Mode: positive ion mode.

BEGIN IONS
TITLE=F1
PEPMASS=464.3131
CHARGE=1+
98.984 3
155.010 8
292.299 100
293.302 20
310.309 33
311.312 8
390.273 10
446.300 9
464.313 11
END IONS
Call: Lipid LPE O-18:2 (C23H46NO6P, [M+H]+), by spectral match. Class: ether lysophosphatidylethanolamine. tR 546 s.
Peaks: m/z 155.010 C3H8O5P+ | m/z 292.299 C20H38N+ | m/z 310.309 C20H40NO+ | m/z 390.273 C20H41NO4P+ | m/z 446.300 C23H45NO5P+ | m/z 464.313 precursor

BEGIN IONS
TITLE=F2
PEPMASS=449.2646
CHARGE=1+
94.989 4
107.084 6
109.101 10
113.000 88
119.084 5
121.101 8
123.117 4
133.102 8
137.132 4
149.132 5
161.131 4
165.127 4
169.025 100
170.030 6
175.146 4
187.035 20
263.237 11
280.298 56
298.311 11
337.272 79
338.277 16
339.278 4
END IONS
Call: C22H42O7P+; most likely C22H41O7P as [M+H]+. No structure assigned. Likely class: Glycerophospholipids. Estimated probability 0.92. tR 557 s.
Candidates for C22H41O7P [M+H]+, with the chance of each: CCCCCC=CCC=CCCCCCCCC(=O)OCC(O)COP(=O)(O)OC (0.48) | CCCCCC=CCC=CCCCCCCCC(=O)OC(CO)COP(=O)(O)OC (in silico) (0.05) | other (0.47)
Peaks: m/z 107.084 C8H11+ | m/z 109.101 C8H13+ | m/z 113.000 CH6O4P+ | m/z 119.084 C9H11+ | m/z 121.101 C9H13+ | m/z 123.117 C9H15+ | m/z 133.102 C10H13+ | m/z 149.132 C11H17+ | m/z 161.131 C12H17+ | m/z 165.127 C11H17O+ | m/z 169.025 C4H10O5P+ | m/z 175.146 C13H19+ | m/z 187.035 C4H12O6P+ | m/z 263.237 C18H31O+ | m/z 337.272 C21H37O3+

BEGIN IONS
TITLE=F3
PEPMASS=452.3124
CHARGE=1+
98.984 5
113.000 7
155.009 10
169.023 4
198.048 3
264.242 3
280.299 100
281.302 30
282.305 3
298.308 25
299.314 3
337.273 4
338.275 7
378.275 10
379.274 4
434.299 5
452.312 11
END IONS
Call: C22H47NO6P+; most likely C22H46NO6P as [M+H]+. No structure assigned. Likely class: Glycerophospholipids. Estimated probability 0.94. tR 550 s.
Peaks: m/z 98.984 H4O4P+ | m/z 113.000 CH6O4P+ | m/z 155.009 C3H8O5P+ | m/z 280.299 C19H38N+ | m/z 298.308 C19H40NO+ | m/z 337.273 C21H37O3+ | m/z 378.275 C19H41NO4P+ | m/z 434.299 C22H45NO5P+ | m/z 452.312 precursor

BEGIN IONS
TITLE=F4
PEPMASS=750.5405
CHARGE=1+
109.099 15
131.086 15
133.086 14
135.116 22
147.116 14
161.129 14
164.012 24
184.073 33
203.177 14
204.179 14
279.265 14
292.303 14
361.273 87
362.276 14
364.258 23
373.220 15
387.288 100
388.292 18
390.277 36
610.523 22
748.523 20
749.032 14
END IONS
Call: The ion is C43H77NO7P+. Likely class: Glycerophospholipids. Estimated probability 0.98. tR 811 s.
Peaks: m/z 131.086 C10H11+ | m/z 135.116 C10H15+ | m/z 147.116 C11H15+ | m/z 184.073 C5H15NO4P+ | m/z 203.177 C15H23+ | m/z 361.273 C23H37O3+ | m/z 364.258 C18H39NO4P+ | m/z 387.288 C25H39O3+

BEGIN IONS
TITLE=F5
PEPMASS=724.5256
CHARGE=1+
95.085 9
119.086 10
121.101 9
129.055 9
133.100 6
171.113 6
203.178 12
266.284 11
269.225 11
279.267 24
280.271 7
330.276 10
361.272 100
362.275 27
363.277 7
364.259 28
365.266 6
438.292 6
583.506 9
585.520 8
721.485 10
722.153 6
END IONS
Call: [M+H]+ of PE O-36:5, C41H74NO7P. Estimated probability 0.97. tR 809 s.
Peaks: m/z 95.085 C7H11+ | m/z 119.086 C9H11+ | m/z 121.101 C9H13+ | m/z 129.055 C6H9O3+ | m/z 133.100 C10H13+ | m/z 203.178 C15H23+ | m/z 266.284 C18H36N+ | m/z 269.225 C20H29+ | m/z 279.267 C19H35O+ | m/z 361.272 C23H37O3+ | m/z 364.259 C18H39NO4P+ | m/z 365.266 C22H37O4+ | m/z 583.506 C39H67O3+ | m/z 585.520 C39H69O3+

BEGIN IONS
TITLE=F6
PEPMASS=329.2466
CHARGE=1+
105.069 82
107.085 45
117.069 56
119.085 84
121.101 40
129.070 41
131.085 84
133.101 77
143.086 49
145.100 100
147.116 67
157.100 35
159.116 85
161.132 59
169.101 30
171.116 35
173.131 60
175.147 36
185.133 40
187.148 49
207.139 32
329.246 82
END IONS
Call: Level 3: C22H32O2 | [M+H]+ | FA 22:6 or isomer. Compound class: fatty acid. tR 652 s.
Peaks: m/z 105.069 C8H9+ | m/z 107.085 C8H11+ | m/z 117.069 C9H9+ | m/z 119.085 C9H11+ | m/z 121.101 C9H13+ | m/z 129.070 C10H9+ | m/z 131.085 C10H11+ | m/z 133.101 C10H13+ | m/z 143.086 C11H11+ | m/z 145.100 C11H13+ | m/z 147.116 C11H15+ | m/z 157.100 C12H13+ | m/z 159.116 C12H15+ | m/z 161.132 C12H17+ | m/z 169.101 C13H13+ | m/z 171.116 C13H15+ | m/z 173.131 C13H17+ | m/z 175.147 C13H19+ | m/z 185.133 C14H17+ | m/z 187.148 C14H19+ | m/z 207.139 C13H19O2+ | m/z 329.246 precursor

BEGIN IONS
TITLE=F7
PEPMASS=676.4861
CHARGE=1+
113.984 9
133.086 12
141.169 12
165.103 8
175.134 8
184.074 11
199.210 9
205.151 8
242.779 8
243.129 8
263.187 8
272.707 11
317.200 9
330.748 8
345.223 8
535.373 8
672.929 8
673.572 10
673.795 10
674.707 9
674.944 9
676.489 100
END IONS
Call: [M+H]+ of PC 28:1, C36H70NO8P (rule-based lipid annotation). tR 796 s.
Peaks: m/z 345.223 C25H29O+ | m/z 535.373 C28H56O7P+ | m/z 676.489 precursor

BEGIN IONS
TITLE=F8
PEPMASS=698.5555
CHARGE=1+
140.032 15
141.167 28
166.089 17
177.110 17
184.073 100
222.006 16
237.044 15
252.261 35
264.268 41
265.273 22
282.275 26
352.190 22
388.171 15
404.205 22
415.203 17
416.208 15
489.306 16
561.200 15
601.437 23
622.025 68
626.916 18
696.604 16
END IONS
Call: HexCer 18:1;O2/16:1, C40H75NO8, [M+H]+; hexosylceramide by its class-specific fragments. tR 766 s.
Peaks: m/z 264.268 C18H34N+

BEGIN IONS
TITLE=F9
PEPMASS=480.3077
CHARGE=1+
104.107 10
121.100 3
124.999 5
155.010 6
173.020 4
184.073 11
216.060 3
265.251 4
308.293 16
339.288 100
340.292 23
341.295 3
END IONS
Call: The ion is C23H47NO7P+. Likely class: Glycerophospholipids. Estimated probability 1.00. tR 532 s.
Peaks: m/z 104.107 C5H14NO+ | m/z 124.999 C2H6O4P+ | m/z 155.010 C3H8O5P+ | m/z 184.073 C5H15NO4P+ | m/z 308.293 C20H38NO+ | m/z 339.288 C21H39O3+

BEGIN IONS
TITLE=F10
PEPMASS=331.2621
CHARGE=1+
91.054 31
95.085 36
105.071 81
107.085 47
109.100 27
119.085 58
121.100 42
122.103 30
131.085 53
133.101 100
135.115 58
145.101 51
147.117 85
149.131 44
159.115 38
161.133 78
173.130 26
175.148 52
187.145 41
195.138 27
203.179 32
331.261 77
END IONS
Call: The ion is C22H35O2+. Estimated probability 1.00. tR 668 s.
Peaks: m/z 91.054 C7H7+ | m/z 95.085 C7H11+ | m/z 105.071 C8H9+ | m/z 107.085 C8H11+ | m/z 109.100 C8H13+ | m/z 119.085 C9H11+ | m/z 121.100 C9H13+ | m/z 131.085 C10H11+ | m/z 133.101 C10H13+ | m/z 135.115 C10H15+ | m/z 145.101 C11H13+ | m/z 147.117 C11H15+ | m/z 149.131 C11H17+ | m/z 159.115 C12H15+ | m/z 161.133 C12H17+ | m/z 175.148 C13H19+ | m/z 195.138 C12H19O2+ | m/z 203.179 C15H23+ | m/z 331.261 precursor

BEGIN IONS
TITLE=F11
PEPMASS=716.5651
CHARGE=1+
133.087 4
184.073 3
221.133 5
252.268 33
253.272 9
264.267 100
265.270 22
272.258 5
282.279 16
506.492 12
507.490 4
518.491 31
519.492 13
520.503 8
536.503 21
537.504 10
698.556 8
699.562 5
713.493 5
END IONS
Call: C40H78NO9+; most likely C40H77NO9 as [M+H]+. No structure assigned. Likely class: Sphingolipids. Estimated probability 0.98. tR 763 s.
Peaks: m/z 221.133 C17H17+ | m/z 252.268 C17H34N+ | m/z 264.267 C18H34N+ | m/z 272.258 C16H34NO2+ | m/z 282.279 C18H36NO+ | m/z 506.492 C33H64NO2+ | m/z 507.490 C37H63+ | m/z 518.491 C34H64NO2+ | m/z 536.503 C34H66NO3+ | m/z 698.556 C40H76NO8+

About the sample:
Source: Homo sapiens
Acquired on: maXis
Method: aqueous extract, maXis
Material: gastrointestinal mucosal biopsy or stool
Study: Human dataset
Keywords: Human, Gastrointestinal tract
